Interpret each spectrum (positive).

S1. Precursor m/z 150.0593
(87.0261 2) (91.0380 1) (102.0553 12)[C4H8NO2+ (loss of CH4S)] (104.0535 67)[C4H10NS+ (loss of CH2O2)] (133.0320 60)[C5H9O2S+ (loss of NH3)] (134.0353 2) (150.0592 100)[precursor]
ID: Best structure, with high confidence: Methionine, CSCCC(N)C(=O)O (C5H11NO2S, [M+H]+). Likely class: Carboxylic acids and derivatives. Estimated probability 0.91. Observed at 0.3 min.
Possible structures for C5H11NO2S [M+H]+ (probability): Methionine, CSCCC(N)C(=O)O (0.91) | something else (0.09)

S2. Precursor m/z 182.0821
(91.0548 4)[C7H7+ (loss of C2H5NO3)] (95.0500 5)[C6H7O+ (loss of C3H5NO2)] (119.0503 15)[C8H7O+ (loss of CH5NO2)] (120.0530 3) (123.0449 25)[C7H7O2+ (loss of C2H5NO)] (124.0481 5) (136.0763 100)[C8H10NO+ (loss of CH2O2)] (137.0803 6) (147.0452 12)[C9H7O2+ (loss of H2O + NH3)] (165.0551 69)[C9H9O3+ (loss of NH3)] (166.0600 5) (182.0825 62)[precursor]
ID: Putatively Tyrosine (C9H11NO3, [M+H]+): NC(Cc1ccc(O)cc1)C(=O)O. Compound class: Organic acids and derivatives / Carboxylic acids and derivatives. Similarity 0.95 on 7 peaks. Observed at 0.3 min.

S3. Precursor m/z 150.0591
(85.0295 2) (87.0259 2) (91.0399 3) (102.0555 13)[C4H8NO2+ (loss of CH4S)] (104.0533 62)[C4H10NS+ (loss of CH2O2)] (105.0557 2) (133.0322 54)[C5H9O2S+ (loss of NH3)] (150.0594 100)[precursor]
ID: Best structure, with high confidence: Methionine, CSCCC(N)C(=O)O (C5H11NO2S, [M+H]+). Likely class: Carboxylic acids and derivatives. Estimated probability 0.91. Observed at 0.3 min.
Possible structures for C5H11NO2S [M+H]+ (probability): Methionine, CSCCC(N)C(=O)O (0.91) | something else (0.09)

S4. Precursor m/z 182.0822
(91.0389 3) (91.0543 2)[C7H7+ (loss of C2H5NO3)] (119.0494 18)[C8H7O+ (loss of CH5NO2)] (123.0442 33)[C7H7O2+ (loss of C2H5NO)] (124.0468 2) (136.0764 100)[C8H10NO+ (loss of CH2O2)] (137.0794 9) (147.0451 14)[C9H7O2+ (loss of H2O + NH3)] (165.0558 90)[C9H9O3+ (loss of NH3)] (166.0578 8) (182.0826 83)[precursor]
ID: [M+H]+, C9H11NO3, NC(Cc1ccc(O)cc1)C(=O)O, Tyrosine [level 2]. Class: Carboxylic acids and derivatives. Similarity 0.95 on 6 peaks. Observed at 0.3 min.

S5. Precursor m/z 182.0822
(91.0390 2) (91.0548 4)[C7H7+ (loss of C2H5NO3)] (119.0504 17)[C8H7O+ (loss of CH5NO2)] (123.0452 28)[C7H7O2+ (loss of C2H5NO)] (124.0473 2) (136.0764 100)[C8H10NO+ (loss of CH2O2)] (137.0796 6) (147.0433 11) (165.0555 56)[C9H9O3+ (loss of NH3)] (166.0594 3) (182.0815 60)[precursor]
ID: Neutral formula C9H11NO3 ([M+H]+); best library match Tyrosine, SMILES NC(Cc1ccc(O)cc1)C(=O)O. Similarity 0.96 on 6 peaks. Observed at 0.4 min.

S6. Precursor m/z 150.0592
(87.0260 4)[C4H7S+ (loss of CH5NO2)] (102.0554 17)[C4H8NO2+ (loss of CH4S)] (104.0532 69)[C4H10NS+ (loss of CH2O2)] (105.0371 2) (105.0571 3) (133.0322 65)[C5H9O2S+ (loss of NH3)] (150.0592 100)[precursor]
ID: Best structure, with high confidence: Methionine, CSCCC(N)C(=O)O (C5H11NO2S, [M+H]+). Likely class: Carboxylic acids and derivatives. Estimated probability 0.91. Observed at 0.4 min.
Possible structures for C5H11NO2S [M+H]+ (probability): Methionine, CSCCC(N)C(=O)O (0.91) | something else (0.09)

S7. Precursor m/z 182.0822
(91.0544 5)[C7H7+ (loss of C2H5NO3)] (119.0498 17)[C8H7O+ (loss of CH5NO2)] (123.0447 22)[C7H7O2+ (loss of C2H5NO)] (136.0765 100)[C8H10NO+ (loss of CH2O2)] (137.0799 6) (141.9588 3) (147.0449 10)[C9H7O2+ (loss of H2O + NH3)] (159.9697 3) (165.0559 97)[C9H9O3+ (loss of NH3)] (166.0601 6) (182.0824 98)[precursor]
ID: [M+H]+, C9H11NO3, NC(Cc1ccc(O)cc1)C(=O)O, Tyrosine [level 2]. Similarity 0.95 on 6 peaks. Observed at 0.5 min.

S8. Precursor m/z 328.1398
(120.0822 21)[C8H10N+] (127.0412 11) (132.0851 23) (152.0683 8) (166.0867 37)[C9H12NO2+] (202.0821 8) (207.0229 8) (246.1156 18) (264.1221 25) (265.1308 12) (292.1182 24)[C15H18NO5+ (loss of 2 H2O)] (310.1310 100)[C15H20NO6+ (loss of H2O)] (311.1318 28) (328.1394 15)[precursor]
ID: C15H22NO7+; most likely C15H21NO7 as [M+H]+. No structure assigned. Estimated probability 0.92. Observed at 1.0 min.

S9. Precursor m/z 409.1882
(132.0817 4) (143.0766 4) (144.0818 6)[C10H10N+] (146.0600 20)[C9H8NO+] (170.0622 2) (188.0719 100)[C11H10NO2+] (189.0734 15) (205.0980 97)[C11H13N2O2+] (206.0996 16) (207.1118 3)
ID: Composition C22H25N4O4+; not identified further. Likely class: Indoles and derivatives. Estimated probability 0.99. Observed at 1.6 min.

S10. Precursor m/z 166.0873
(84.9604 11) (103.0575 4) (107.0510 11) (117.0392 4) (120.0586 5) (120.0807 100)[C8H10N+ (loss of CH2O2)] (123.0456 17)[C7H7O2+ (loss of C2H5N)] (125.0832 4) (131.0466 5) (147.0437 11) (149.0553 4) (150.0882 4) (162.0068 5) (166.0868 60)[precursor]
ID: C9H12NO2+; most likely C9H11NO2 as [M+H]+. No structure assigned. Estimated probability 0.92. Observed at 1.7 min.
Possible structures (probability): Phenylalanine, NC(Cc1ccccc1)C(=O)O as [M+H]+ (0.29) | Cinnamic acid, O=C(O)C=Cc1ccccc1 as [M+NH4]+ (0.16) | 2,3,5,6-tetrahydro-1H-indole-2-carboxylic acid, O=C(O)C1CC2=CCCC=C2N1 as [M+H]+ (0.03) | something else (0.52)

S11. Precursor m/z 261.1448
(84.0447 15)[C4H6NO+] (86.0579 3) (86.0976 18)[C5H12N+] (130.0511 11)[C5H8NO3+] (132.0045 2) (132.1029 51)[C6H14NO2+] (133.1098 8) (169.0876 2)[C9H13O3+ (loss of C2H8N2O2)] (198.1147 16)[C10H16NO3+ (loss of CH5NO2)] (201.0103 2) (208.9967 2) (236.0681 2) (244.1194 20)[C11H18NO5+ (loss of NH3)] (261.1416 100)
ID: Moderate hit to gamma-Glutamylleucine, N(C(=O)CCC(N)C(=O)O)C(CC(C)C)C(=O)O; C11H20N2O5 as [M+H]+. The formula is firmer than the structure. (Organic acids and derivatives > Carboxylic acids and derivatives). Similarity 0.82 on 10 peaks. Observed at 1.7 min.

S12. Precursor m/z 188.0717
(115.0543 10)[C9H7+ (loss of C2H3NO2)] (118.0647 10)[C8H8N+ (loss of C3H2O2)] (119.0665 7) (129.0551 9) (143.0740 13)[C10H9N+•] (144.0094 8) (144.0414 8) (144.0873 8) (146.0615 34)[C9H8NO+ (loss of C2H2O)] (159.0849 5) (162.0551 19)[C9H8NO2+ (loss of C2H2)] (170.1281 5) (186.1189 6) (188.0711 100)[precursor]
ID: Composition C11H10NO2+; not identified further. Estimated probability 0.92. Observed at 1.7 min.

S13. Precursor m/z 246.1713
(85.0284 35)[C4H5O2+] (85.0714 4) (86.0323 8) (124.0458 4) (124.0924 8) (125.9822 3) (156.9778 3) (168.9585 3) (187.0983 17)[C9H15O4+ (loss of C3H9N)] (188.0706 5) (191.1124 5) (217.0021 3) (219.0948 4) (246.1695 100)[precursor]
ID: Composition C12H24NO4+; not identified further. Estimated probability 0.97. Observed at 1.9 min.

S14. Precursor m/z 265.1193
(84.0448 15)[C4H6NO+] (85.0277 3) (91.0539 9)[C7H7+ benzyl/tropylium] (101.0724 6)[C4H9N2O+] (129.0668 19)[C5H9N2O2+] (130.0506 100)[C5H8NO3+ (*C(CCC(N)=O)C(=O)O)] (131.0541 10) (136.0747 8) (137.0778 3) (147.0746 14) (248.0983 9) (249.0945 3) (256.7794 3) (265.1171 37)[precursor]
ID: Best structure, with high confidence: Phenylacetylglutamine, NC(=O)CCC(NC(=O)Cc1ccccc1)C(=O)O (C13H16N2O4, [M+H]+). Estimated probability 0.92. Observed at 1.9 min.
Possible structures for C13H16N2O4 [M+H]+ (probability): Phenylacetylglutamine, NC(=O)CCC(NC(=O)Cc1ccccc1)C(=O)O (0.92) | something else (0.08)

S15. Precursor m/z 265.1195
(83.0597 5) (84.0442 8)[C4H6NO+] (85.0275 3) (91.0548 9)[C7H7+] (102.0555 3)[C4H8NO2+] (129.0660 13)[C5H9N2O2+] (130.0503 100)[C5H8NO3+] (131.0561 8) (136.0772 11)[C8H10NO+] (147.0793 4) (148.0746 3) (247.1050 6) (248.0907 11) (265.1178 26)[precursor]
ID: C13H16N2O4, [M+H]+: Phenylacetylglutamine or an isomer (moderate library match). c1cccc(CC(=O)NC(CCC(N)=O)C(=O)O)c1. Compound class: Organic acids and derivatives / Carboxylic acids and derivatives. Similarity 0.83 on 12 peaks. Observed at 1.9 min.

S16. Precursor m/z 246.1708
(85.0282 74)[C4H5O2+] (91.0554 6)[C7H7+] (101.0409 8) (113.9636 6) (118.9414 8) (136.0758 7) (165.0578 9) (176.1138 7) (187.0811 6) (203.0243 8) (222.9824 7) (227.0192 8) (242.0829 7) (246.1730 100)[precursor]
ID: Composition C12H24NO4+; not identified further. Estimated probability 0.95. Observed at 1.9 min.

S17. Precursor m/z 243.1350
(84.0446 20)[C4H6NO+] (101.0719 5)[C4H9N2O+] (114.0915 9)[C6H12NO+] (129.0663 22)[C5H9N2O2+] (130.0506 100)[C5H8NO3+] (131.0545 3) (147.0791 23) (177.0846 3) (185.9860 5) (197.1288 8)[C10H17N2O2+ (loss of CH2O2)] (225.1225 13) (226.1103 12) (227.1228 4) (243.1368 27)[precursor]
ID: C11H19N2O4+; most likely C11H18N2O4 as [M+H]+. No structure assigned. Likely class: Carboxylic acids and derivatives. Estimated probability 0.93. Observed at 2.0 min.

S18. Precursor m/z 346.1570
(141.9763 4) (203.0624 3)[C11H8FN2O+] (204.0757 5) (213.8993 4) (217.0910 5) (231.0956 6) (245.1109 29)[C14H14FN2O+] (246.1105 4) (282.1157 4)[C17H16NO3+ (loss of CH5FN2)] (300.1512 4)[C17H19FN3O+ (loss of CH2O2)] (302.1665 36)[C17H21FN3O+ (loss of CO2)] (303.1812 5) (328.1416 8) (346.1577 100)[precursor]
ID: C18H21FN3O3+; most likely C18H20FN3O3 as [M+H]+. No structure assigned. Estimated probability 0.94. Observed at 2.2 min.
Possible structures for C18H20FN3O3 [M+H]+ (probability): CC1CN(c2cc3c(cc2F)c(=O)c(C(=O)O)cn3C2CC2)CCN1 (0.38) | CN1CCN(c2cc3c(cc2F)c(=O)c(C(=O)O)cn3C2CC2)CC1 (0.19) | Cc1c(F)c(N2CCNCC2)cc2c1c(=O)c(C(=O)O)cn2C1CC1 (0.04) | something else (0.39)

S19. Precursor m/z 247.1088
(130.0656 33)[C9H8N+ indolylmethyl (quinolinium)] (132.0811 12)[C9H10N+ (*Cc1c[nH]c2ccccc12)] (146.0603 27)[C9H8NO+] (159.0925 70)[C10H11N2+ tryptophan immonium] (170.0610 12)[C11H8NO+ (loss of C2H7NO2)] (187.0889 12) (188.0708 85)[C11H10NO2+ (*C(Cc1c[nH]c2ccccc12)C(=O)O)] (189.0764 9) (201.1034 100)[C12H13N2O+ (loss of CH2O2)] (202.1063 11) (205.0981 51)[C11H13N2O2+ (loss of C2H2O)] (206.1026 7) (229.0983 23)[C13H13N2O2+ (loss of H2O)] (247.1092 35)[precursor]
ID: C13H14N2O3, seen as [M+H]+. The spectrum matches N-Acetyltryptophan, CC(O)=NC(Cc1c[nH]c2ccccc12)C(=O)O (MSI level 2). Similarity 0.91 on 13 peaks. Observed at 2.6 min.

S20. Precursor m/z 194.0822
(89.0615 4) (92.9128 4) (94.0662 56)[C6H8N+] (101.0234 10)[C4H5O3+ (loss of C6H7N)] (129.0636 4) (130.0651 39)[C9H8N+ (loss of CH2O2 + H2O)] (148.0251 4) (148.0770 100)[C9H10NO+ (loss of CH2O2)] (151.0360 4) (170.9754 4) (175.1155 4) (176.0723 52)[C10H10NO2+ (loss of H2O)] (177.0753 11) (194.0828 41)[precursor]
ID: C10H12NO3+; most likely C10H11NO3 as [M+H]+. No structure assigned. Estimated probability 0.95. Observed at 2.7 min.
Possible structures for C10H11NO3 [M+H]+ (probability): 4-(2-aminophenyl)-4-oxobutanoic acid, Nc1ccccc1C(=O)CCC(=O)O (0.48) | something else (0.52)

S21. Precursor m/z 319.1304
(167.0720 10)[C9H11O3+] (197.0694 9) (211.0910 8) (227.1159 17) (240.0878 21)[C11H14NO5+ (loss of C5H5N)] (241.1004 21) (242.0863 8) (255.1142 44)[C15H15N2O2+ (loss of CH2O2 + H2O)] (256.0958 21) (283.1120 22) (284.1109 9) (301.1215 100)[C16H17N2O4+ (loss of H2O)] (302.1045 87)[C16H16NO5+ (loss of NH3)] (303.1063 17)
ID: Composition C16H19N2O5+; not identified further. Estimated probability 0.99. Observed at 3.0 min.
Possible structures for C16H18N2O5 [M+H]+ (probability): C=CC1=C(C)C(=O)NC1(O)C=C1NC(=O)C(CCC(=O)O)=C1C (0.18) | C=CC1=C(C)C(O)(C=C2NC(=O)C(CCC(=O)O)=C2C)NC1=O (0.07) | C=CC1=C(C)C(=O)NC1=CC1(O)NC(=O)C(CCC(=O)O)=C1C (0.06) | C=CC1=C(C)C(=CC2(O)NC(=O)C(CCC(=O)O)=C2C)NC1=O (0.04) | something else (0.65)

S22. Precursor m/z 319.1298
(182.0976 9)[C13H12N+] (199.1259 9) (200.1092 14)[C13H14NO+] (210.0949 15) (214.0855 10) (227.1182 17)[C14H15N2O+ (loss of C2H4O4)] (240.0915 8) (241.0958 17)[C11H15NO5+•] (255.1152 68)[C15H15N2O2+ (loss of CH2O2 + H2O)] (256.0967 47)[C15H14NO3+ (loss of CH5NO2)] (283.1104 11)[C16H15N2O3+ (loss of 2 H2O)] (301.1211 100)[C16H17N2O4+ (loss of H2O)] (302.1068 94) (303.1027 18)
ID: Composition C16H19N2O5+; not identified further. Estimated probability 0.99. Observed at 3.0 min.
Possible structures for C16H18N2O5 [M+H]+ (probability): C=CC1=C(C)C(=O)NC1(O)C=C1NC(=O)C(CCC(=O)O)=C1C (0.18) | C=CC1=C(C)C(O)(C=C2NC(=O)C(CCC(=O)O)=C2C)NC1=O (0.07) | C=CC1=C(C)C(=O)NC1=CC1(O)NC(=O)C(CCC(=O)O)=C1C (0.06) | C=CC1=C(C)C(=CC2(O)NC(=O)C(CCC(=O)O)=C2C)NC1=O (0.04) | something else (0.65)

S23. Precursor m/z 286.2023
(76.0442 1) (83.0858 1)[C6H11+] (85.0292 28)[C4H5O2+] (86.0304 2) (97.0991 3) (113.0623 2) (125.0961 2)[C8H13O+] (156.1055 1) (183.1384 2)[C11H19O2+] (206.1315 2) (211.0681 1) (227.1310 8) (262.1909 2) (286.2028 100)[precursor]
ID: acylcarnitine; CAR 8:1; C15H27NO4; [M+H]+. Double-bond position and branching are not determined. Observed at 3.1 min.

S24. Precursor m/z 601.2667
(224.1054 7) (225.1087 9)[C7H17N2O6+] (227.1178 7)[C14H15N2O+] (240.0921 5) (255.1130 37)[C15H15N2O2+] (256.1173 7) (285.1227 27)[C13H19NO6+•] (299.1393 9)[C17H19N2O3+] (300.1429 9)[C12H20N4O5+•] (301.1196 32)[C16H17N2O4+] (301.1571 14)[C17H21N2O3+] (411.1579 8)[C22H23N2O6+] (477.1910 6)[C28H29O7+] (601.2646 100)[precursor]
ID: C33H37N4O7+; most likely C33H36N4O7 as [M+H]+. No structure assigned. Likely class: Tetrapyrroles and derivatives. Estimated probability 0.93. Observed at 3.3 min.

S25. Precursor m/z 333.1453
(199.1212 5) (210.0927 5)[C14H12NO+] (212.0998 6) (227.0793 6) (227.1183 12)[C14H15N2O+] (240.0882 7)[C11H14NO5+ (loss of C6H7N)] (241.0975 5)[C14H13N2O2+ (loss of C3H8O3)] (255.1134 93)[C15H15N2O2+ (loss of C2H6O3)] (256.1143 15) (283.1066 11) (301.1192 100)[C16H17N2O4+ (loss of CH4O)] (302.1236 13) (331.2089 7) (333.1468 5)[precursor]
ID: C17H21N2O5+; most likely C17H20N2O5 as [M+H]+. No structure assigned. Estimated probability 0.97. Observed at 3.3 min.

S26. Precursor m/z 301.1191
(187.0882 4) (199.1229 5)[C13H15N2+] (210.0900 7) (211.0884 4)[C13H11N2O+ (loss of C3H6O3)] (212.0964 7) (225.0684 4)[C13H9N2O2+ (loss of C3H8O2)] (227.1183 20)[C14H15N2O+ (loss of C2H2O3)] (240.0912 8) (241.0978 8)[C14H13N2O2+ (loss of C2H4O2)] (255.1136 100)[C15H15N2O2+ (loss of CH2O2)] (256.1148 11) (283.1077 9)[C16H15N2O3+ (loss of H2O)] (299.1413 19) (301.1197 90)[precursor]
ID: Composition C16H17N2O4+; not identified further. Estimated probability 0.95. Observed at 3.3 min.

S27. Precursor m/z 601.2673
(224.1066 8) (225.1058 11) (227.1201 9)[C14H15N2O+] (241.1328 10)[C12H19NO4+•] (255.1143 63)[C15H15N2O2+] (256.1158 8) (283.1128 9)[C21H15O+] (285.1222 27) (299.1425 13)[C20H17N3+•] (300.1440 14) (301.1183 26)[C16H17N2O4+] (301.1568 10)[C17H21N2O3+] (302.1219 13) (601.2667 100)[precursor]
ID: C33H37N4O7+; most likely C33H36N4O7 as [M+H]+. No structure assigned. Estimated probability 0.93. Observed at 3.3 min.

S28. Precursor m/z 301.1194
(197.0703 6) (198.0782 10)[C9H12NO4+] (213.1045 9)[C13H13N2O+ (loss of C3H4O3)] (226.0755 14)[C13H10N2O2+•] (227.1209 5) (229.0973 8)[C13H13N2O2+ (loss of C3H4O2)] (240.0891 13)[C14H12N2O2+•] (241.0980 54)[C14H13N2O2+ (loss of C2H4O2)] (242.1014 6) (255.1126 14)[C15H15N2O2+ (loss of CH2O2)] (283.1096 100)[C16H15N2O3+ (loss of H2O)] (284.1108 12) (299.1397 18) (301.1201 47)[precursor]
ID: Composition C16H17N2O4+; not identified further. Estimated probability 1.00. Observed at 3.4 min.

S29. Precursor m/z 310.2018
(85.0288 38)[C4H5O2+] (131.0890 4) (144.1009 4) (147.0821 4)[C10H11O+] (157.0500 9)[C7H9O4+] (165.0892 5) (199.1280 3) (224.0943 3) (225.1038 3) (249.1124 8) (250.1145 3) (251.1291 9)[C14H19O4+ (loss of C3H9N)] (308.1944 7) (310.2034 100)[precursor]
ID: Composition C17H28NO4+; not identified further. Likely class: Fatty Acyls. Estimated probability 0.95. Observed at 3.5 min.

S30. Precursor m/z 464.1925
(137.0597 8)[C8H9O2+] (160.0526 4) (161.0573 2) (171.0448 6)[C11H7O2+] (175.0765 4)[C11H11O2+] (188.0487 3) (203.0713 58)[C12H11O3+] (204.0741 11) (288.1606 69)[C17H22NO3+] (289.1636 15) (299.1413 3) (300.1396 3) (341.2141 11) (464.1920 100)[precursor]
ID: C23H30NO9+; most likely C23H29NO9 as [M+H]+. No structure assigned. Estimated probability 0.94. Observed at 3.5 min.
Possible structures for C23H29NO9 [M+H]+ (probability): COc1cc(C=CC=CC(=O)N2CCCCC2)ccc1OC1OC(C(=O)O)C(O)C(O)C1O (in silico) (0.21) | COc1ccc(C=CC=CC(=O)N2CCCCC2)cc1OC1OC(C(=O)O)C(O)C(O)C1O (in silico) (0.03) | something else (0.76)

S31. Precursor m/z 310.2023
(79.0531 2) (81.0695 6)[C6H9+] (85.0286 39)[C4H5O2+] (86.0325 5) (93.0704 4)[C7H9+] (103.0416 4)[C7H5N+•] (107.0861 4)[C8H11+] (121.1032 5) (131.0845 3) (149.0972 4)[C10H13O+] (157.0485 7) (251.1274 5) (308.1742 3) (310.2037 100)[precursor]
ID: acylcarnitine; CAR 10:3; C17H27NO4; [M+H]+. Observed at 3.5 min.

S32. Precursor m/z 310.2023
(81.0693 3)[C6H9+] (85.0294 34)[C4H5O2+] (105.0692 2) (121.1005 3) (131.0836 4) (144.1030 3)[C7H14NO2+] (149.0979 3) (157.0516 3) (212.1378 2) (239.1163 1) (251.1291 8)[C14H19O4+ (loss of C3H9N)] (252.1276 2) (285.1643 2) (310.2030 100)[precursor]
ID: Fragments are those of a acylcarnitine. Mass fits CAR 10:3, C17H27NO4, as [M+H]+. Observed at 3.5 min.

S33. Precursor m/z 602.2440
(138.0545 8) (148.0028 65) (204.0836 8) (222.0966 7) (238.1188 9) (301.1578 10) (486.2672 100) (487.2674 29) (488.2742 9) (502.2314 61) (503.2285 9) (504.2778 71)[C26H43NNaO5S+ (loss of H2O4S)] (505.2829 20) (520.2404 9)
ID: [M+Na]+ of C26H45NO9S2; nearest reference CC(CCC(=O)NCCS(=O)(=O)O)C1CCC2C3CCC4CC(OS(=O)(=O)O)CCC4(C)C3CC(O)C12C, or a close isomer. The isomer CC(CCC(=O)NCCS(=O)(=O)O)C1CCC2C3C(O)CC4CC(OS(=O)(=O)O)CCC4(C)C3CCC12C fits about as well. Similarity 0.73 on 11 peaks. Observed at 3.5 min.

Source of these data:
Organism: Homo sapiens
MS platform: maXis 4G
Preparation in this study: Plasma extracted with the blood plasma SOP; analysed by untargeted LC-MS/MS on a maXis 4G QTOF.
Material: blood plasma
Clinical group: liver cirrhosis
Study: Nobel twin study blood plasma
